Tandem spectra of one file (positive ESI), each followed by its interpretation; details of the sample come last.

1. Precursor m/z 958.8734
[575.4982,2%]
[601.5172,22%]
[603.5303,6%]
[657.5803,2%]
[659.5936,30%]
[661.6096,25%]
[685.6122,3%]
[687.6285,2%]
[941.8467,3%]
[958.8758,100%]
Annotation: Main product ions: 687.6285 C45H83O4+, 685.6122 C45H81O4+, 661.6096 C43H81O4+, 659.5936 C43H79O4+, 657.5803 C43H77O4+, 601.5172 C39H69O4+. Lipid: TG 58:3 (C61H112O6, [M+NH4]+). Eluted at 11.2 min.

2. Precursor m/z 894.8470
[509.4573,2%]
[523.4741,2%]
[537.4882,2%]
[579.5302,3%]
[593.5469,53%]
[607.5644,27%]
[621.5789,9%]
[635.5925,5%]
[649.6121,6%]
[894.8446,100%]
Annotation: triacylglycerol; TG 53:0; C56H108O6; [M+NH4]+. Eluted at 11.2 min.

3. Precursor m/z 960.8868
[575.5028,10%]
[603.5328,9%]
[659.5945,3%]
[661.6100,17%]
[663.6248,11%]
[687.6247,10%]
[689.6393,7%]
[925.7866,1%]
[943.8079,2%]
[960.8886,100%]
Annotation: triacylglycerol; TG 58:2; C61H114O6; [M+NH4]+. Eluted at 11.4 min.

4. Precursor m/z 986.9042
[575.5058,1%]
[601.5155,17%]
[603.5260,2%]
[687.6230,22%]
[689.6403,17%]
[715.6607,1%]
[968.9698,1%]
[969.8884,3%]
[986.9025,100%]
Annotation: Main product ions: 689.6403 C45H85O4+, 601.5155 C39H69O4+. Level 3: TG 60:3 | C63H116O6 | [M+NH4]+. Sum composition; the individual chains are not resolved. Eluted at 11.5 min.

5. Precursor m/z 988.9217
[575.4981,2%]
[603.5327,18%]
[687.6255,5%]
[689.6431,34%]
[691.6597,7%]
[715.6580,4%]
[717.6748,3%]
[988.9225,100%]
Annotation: [M+NH4]+ of TG 60:2, C63H118O6 (rule-based lipid annotation). Eluted at 11.7 min.

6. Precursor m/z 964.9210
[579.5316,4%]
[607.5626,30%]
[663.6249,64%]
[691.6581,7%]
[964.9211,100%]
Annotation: triacylglycerol; TG 58:0; C61H118O6; [M+NH4]+. Eluted at 11.9 min.

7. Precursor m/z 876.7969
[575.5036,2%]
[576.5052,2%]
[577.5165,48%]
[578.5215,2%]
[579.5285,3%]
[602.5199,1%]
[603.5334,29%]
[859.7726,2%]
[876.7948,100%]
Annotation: Level 3: TG 52:2 | C55H102O6 | [M+NH4]+. Only the total of carbons and double bonds is known. Eluted at 12.1 min.

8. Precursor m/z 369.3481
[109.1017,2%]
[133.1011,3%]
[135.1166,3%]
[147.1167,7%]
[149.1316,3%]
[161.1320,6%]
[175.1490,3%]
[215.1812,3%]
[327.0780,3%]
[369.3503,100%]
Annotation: Main product ions: 161.1320 C12H17+, 147.1167 C11H15+, 135.1166 C10H15+. Tentative composition C27H45+. Confidence 0.66. Eluted at 12.5 min.

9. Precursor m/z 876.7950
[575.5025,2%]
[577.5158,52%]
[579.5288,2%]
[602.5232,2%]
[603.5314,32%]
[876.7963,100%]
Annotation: Level 3: TG 52:2 | C55H102O6 | [M+NH4]+. Eluted at 15.2 min.

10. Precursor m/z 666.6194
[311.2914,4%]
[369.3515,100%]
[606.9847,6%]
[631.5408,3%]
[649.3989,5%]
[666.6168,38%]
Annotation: Lipid: CE 18:2 (C45H76O2, [M+NH4]+). Eluted at 15.6 min.

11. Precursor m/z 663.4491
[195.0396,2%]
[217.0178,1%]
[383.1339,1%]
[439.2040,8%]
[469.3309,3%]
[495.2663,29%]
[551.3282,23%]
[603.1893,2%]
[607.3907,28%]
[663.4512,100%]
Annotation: Tris(2,4-di-tert-butylphenyl)phosphate, C42H63O4P, [M+H]+, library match (level 2). SMILES CC(C)(C)c1ccc(OP(=O)(Oc2ccc(C(C)(C)C)cc2C(C)(C)C)Oc2ccc(C(C)(C)C)cc2C(C)(C)C)c(C(C)(C)C)c1. Eluted at 15.9 min.

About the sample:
Source: Homo sapiens
Study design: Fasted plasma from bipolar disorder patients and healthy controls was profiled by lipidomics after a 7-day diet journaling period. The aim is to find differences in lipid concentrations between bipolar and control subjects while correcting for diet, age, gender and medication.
Run details: method: positive mode QTOF; material: fasted plasma; clinical group: healthy control
Dataset: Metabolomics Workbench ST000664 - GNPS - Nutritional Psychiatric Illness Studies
